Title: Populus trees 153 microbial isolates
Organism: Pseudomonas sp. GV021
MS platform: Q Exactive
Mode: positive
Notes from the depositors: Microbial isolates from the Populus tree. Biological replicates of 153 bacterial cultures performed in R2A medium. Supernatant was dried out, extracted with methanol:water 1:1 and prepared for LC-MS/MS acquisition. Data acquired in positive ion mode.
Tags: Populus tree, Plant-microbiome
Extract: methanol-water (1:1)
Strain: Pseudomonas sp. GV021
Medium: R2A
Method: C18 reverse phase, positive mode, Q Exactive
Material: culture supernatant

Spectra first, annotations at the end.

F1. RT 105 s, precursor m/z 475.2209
102.055/6 (C4H8NO2+), 150.058/15 (C5H12NO2S+)
199.108/39 (C9H15N2O3+), 201.123/8 (C9H17N2O3+)
215.103/24 (C9H15N2O4+), 217.082/15 (C8H13N2O5+)
227.103/100 (C10H15N2O4+), 228.106/7
229.118/7 (C10H17N2O4+), 243.134/12 (C11H19N2O4+)
245.077/53 (C9H13N2O6+), 247.129/7 (C10H19N2O5+)
249.127/15, 316.150/22 (C13H22N3O6+)
326.171/23 (C15H24N3O5+), 344.145/23 (C14H22N3O7+)
358.161/10 (C15H24N3O7+), 376.171/14
F2. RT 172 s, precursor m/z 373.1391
128.071/8 (C6H10NO2+), 132.081/7 (C9H10N+)
158.060/6 (C10H8NO+), 175.087/8 (C10H11N2O+)
196.097/8 (C10H14NO3+), 201.139/21 (C13H17N2+)
210.076/6 (C10H12NO4+), 228.087/34 (C10H14NO5+)
229.134/13 (C14H17N2O+), 255.113/13 (C15H15N2O2+)
257.128/11 (C15H17N2O2+), 273.123/13 (C15H17N2O3+)
275.139/6 (C15H19N2O3+), 309.123/10 (C18H17N2O3+)
327.134/12 (C18H19N2O4+), 355.129/71 (C19H19N2O5+)
356.132/9, 373.139/100 (C19H21N2O6+ precursor)
F3. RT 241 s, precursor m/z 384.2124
150.066/12 (C7H8N3O+), 170.092/27 (C7H12N3O2+)
196.072/22 (C8H10N3O3+), 214.082/54 (C8H12N3O4+)
215.086/2, 322.213/43 (C17H28N3O3+)
323.216/6, 348.192/9 (C18H26N3O4+)
366.202/100 (C18H28N3O5+), 367.206/16
384.213/44 (C18H30N3O6+ precursor)
F4. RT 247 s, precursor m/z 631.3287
265.093/7 (C11H13N4O4+), 391.234/10 (C20H31N4O4+)
409.244/12 (C20H33N4O5+), 415.194/35 (C25H24FN4O+)
427.255/13 (C29H32FN2+), 455.250/12
473.261/11 (C30H34FN2O2+), 541.333/7 (C34H42FN4O+)
551.319/7, 567.314/14 (C35H40FN4O2+)
569.330/47 (C35H42FN4O2+), 570.331/9
585.324/35 (C35H42FN4O3+), 595.307/21 (C36H40FN4O3+)
596.313/7, 613.319/100 (C36H42FN4O4+)
614.323/19, 631.330/99 (C36H44FN4O5+ precursor)
F5. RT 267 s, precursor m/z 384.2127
101.071/35 (C4H9N2O+), 104.034/18 (C3H6NO3+)
186.087/17 (C7H12N3O3+), 196.072/38 (C8H10N3O3+)
210.149/3, 214.082/100 (C8H12N3O4+)
215.086/6, 232.093/3
255.077/5, 256.154/14 (C13H22NO4+)
284.149/6 (C14H22NO5+), 292.202/15 (C16H26N3O2+)
348.192/33 (C18H26N3O4+), 349.196/4
366.203/11 (C18H28N3O5+)
F6. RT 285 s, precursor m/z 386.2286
101.071/52 (C4H9N2O+), 104.034/29 (C3H6NO3+)
155.143/5 (C10H19O+), 186.087/17 (C7H12N3O3+)
196.072/45 (C8H10N3O3+), 214.082/100 (C8H12N3O4+)
215.086/5, 232.093/5 (C8H14N3O5+)
240.159/3, 286.165/8 (C14H24NO5+)
294.218/9 (C16H28N3O2+), 350.208/55 (C18H28N3O4+)
351.211/6, 368.218/15 (C18H30N3O5+)
369.222/2
F7. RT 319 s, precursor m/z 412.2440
101.071/49 (C4H9N2O+), 104.034/21 (C3H6NO3+)
107.086/3, 121.101/6 (C9H13+)
163.148/17 (C12H19+), 181.159/5 (C12H21O+)
186.087/21 (C7H12N3O3+), 196.072/30 (C8H10N3O3+)
214.082/100 (C8H12N3O4+), 215.086/6
232.093/5 (C8H14N3O5+), 238.180/3
284.186/13 (C15H26NO4+), 312.181/9 (C16H26NO5+)
320.233/13 (C18H30N3O2+), 376.223/26 (C20H30N3O4+)
377.227/4, 394.234/15 (C20H32N3O5+)
F8. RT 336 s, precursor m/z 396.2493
101.071/48 (C4H9N2O+), 107.086/3
121.101/5 (C9H13+), 163.148/14 (C12H19+)
170.092/9 (C7H12N3O2+), 181.061/7 (C8H9N2O3+)
181.159/4, 198.087/100 (C8H12N3O3+)
199.091/4, 216.098/2
250.180/6 (C15H24NO2+), 268.191/14 (C15H26NO3+)
296.186/12 (C16H26NO4+), 360.228/4 (C20H30N3O3+)
378.239/15 (C20H32N3O4+)
F9. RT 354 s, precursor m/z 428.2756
104.034/3, 115.087/100 (C5H11N2O+)
116.090/3, 200.103/6 (C8H14N3O3+)
210.087/16 (C9H12N3O3+), 228.098/58 (C9H14N3O4+)
229.102/3, 246.109/2
336.264/3, 392.255/24 (C21H34N3O4+)
393.258/4, 410.265/9 (C21H36N3O5+)
F10. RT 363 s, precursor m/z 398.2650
101.071/45 (C4H9N2O+), 170.092/7 (C7H12N3O2+)
181.061/7 (C8H9N2O3+), 183.174/2
198.087/100 (C8H12N3O3+), 199.091/5
252.196/2, 270.207/2
298.201/8 (C16H28NO4+), 362.244/4 (C20H32N3O3+)
380.254/16 (C20H34N3O4+)
F11. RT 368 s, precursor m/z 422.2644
101.060/5 (C5H9O2+), 101.071/6 (C4H9N2O+)
113.060/4, 115.075/6 (C6H11O2+)
121.101/7 (C9H13+), 123.080/6 (C8H11O+)
137.096/5 (C9H13O+), 169.086/5 (C9H13O3+)
186.087/19 (C7H12N3O3+), 191.179/4 (C14H23+)
196.072/45 (C8H10N3O3+), 214.082/100 (C8H12N3O4+)
215.086/6, 348.265/28 (C20H34N3O2+)
349.268/7, 404.254/25 (C22H34N3O4+)
405.257/4, 422.267/17 (C22H36N3O5+ precursor)
F12. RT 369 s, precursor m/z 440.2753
101.071/45 (C4H9N2O+), 104.034/24 (C3H6NO3+)
121.101/4, 135.117/3
186.087/18 (C7H12N3O3+), 191.179/5 (C14H23+)
196.072/34 (C8H10N3O3+), 209.190/4 (C14H25O+)
214.082/100 (C8H12N3O4+), 215.086/5
232.093/4, 312.217/6 (C17H30NO4+)
340.212/6 (C18H30NO5+), 348.265/10 (C20H34N3O2+)
404.254/27 (C22H34N3O4+), 405.258/5
422.265/14 (C22H36N3O5+), 423.268/2
F13. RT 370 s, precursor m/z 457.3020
101.071/44 (C4H9N2O+), 104.034/13 (C3H6NO3+)
121.101/2, 186.087/11 (C7H12N3O3+)
191.179/4, 196.072/25 (C8H10N3O3+)
209.190/5 (C14H25O+), 214.082/100 (C8H12N3O4+)
215.086/5, 232.093/4 (C8H14N3O5+)
312.217/7 (C17H30NO4+), 340.212/13 (C18H30NO5+)
348.265/6 (C20H34N3O2+), 404.254/48 (C22H34N3O4+)
405.258/8, 422.265/34 (C22H36N3O5+)
423.268/6
F14. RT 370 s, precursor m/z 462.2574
101.060/1 (C5H9O2+), 111.080/1
113.060/1, 115.075/1 (C6H11O2+)
123.053/17 (C4H8N2NaO+), 123.080/2 (C8H11O+)
169.086/1, 180.074/1
208.069/1, 254.075/11 (C8H13N3NaO5+)
370.247/3 (C20H33N3NaO2+), 388.257/27 (C20H35N3NaO3+)
389.261/4, 416.251/1
426.237/1, 444.247/7 (C22H35N3NaO5+)
445.250/1, 462.258/100 (C22H37N3NaO6+ precursor)
F15. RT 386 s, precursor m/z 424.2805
101.071/49 (C4H9N2O+), 109.101/2
121.101/3, 170.092/8 (C7H12N3O2+)
180.077/2, 181.061/7 (C8H9N2O3+)
191.179/3, 198.087/100 (C8H12N3O3+)
199.091/5, 278.212/3
296.222/9 (C17H30NO3+), 324.217/6 (C18H30NO4+)
388.259/4, 406.270/10 (C22H36N3O4+)
407.274/3

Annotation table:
F1 (475.2209): C20H35N4O7S+; most likely C20H34N4O7S as [M+H]+. No structure assigned.
F2 (373.1391): C19H21N2O6+; most likely C19H20N2O6 as [M+H]+. No structure assigned. Estimated probability 0.84.
F3 (384.2124): The ion is C18H30N3O6+.
F4 (631.3287): Best formula C36H43FN4O5 as [M+H]+; not identified further.
F5 (384.2127): The ion is C18H30N3O6+.
F6 (386.2286): C18H32N3O6+; most likely C18H31N3O6 as [M+H]+. No structure assigned. Class: Carboxylic acids and derivatives.
Chance of each structure for C18H31N3O6 [M+H]+: CCCCCCCCCC(=O)NC(C(=O)NC1CCNC1=O)C(O)C(=O)O (in silico) (12%); something else (88%)
F7 (412.2440): The ion is C20H34N3O6+. Class: Carboxylic acids and derivatives.
F8 (396.2493): The ion is C20H34N3O5+.
F9 (428.2756): Ion C21H38N3O6+; neutral C21H37N3O6, RDBE 5; structure open.
F10 (398.2650): The ion is C20H36N3O5+. Estimated probability 0.99.
F11 (422.2644): The ion is C22H36N3O5+. This ion alone may not settle the call. Estimated probability 0.92.
F12 (440.2753): The ion is C22H38N3O6+. Class: Carboxylic acids and derivatives. Estimated probability 0.97.
F13 (457.3020): C22H41N4O6+; most likely C22H37N3O6 as [M+NH4]+. No structure assigned. Estimated probability 0.95.
F14 (462.2574): C22H37N3NaO6+; most likely C22H37N3O6 as [M+Na]+. No structure assigned. Class: Carboxylic acids and derivatives.
F15 (424.2805): The ion is C22H38N3O5+.
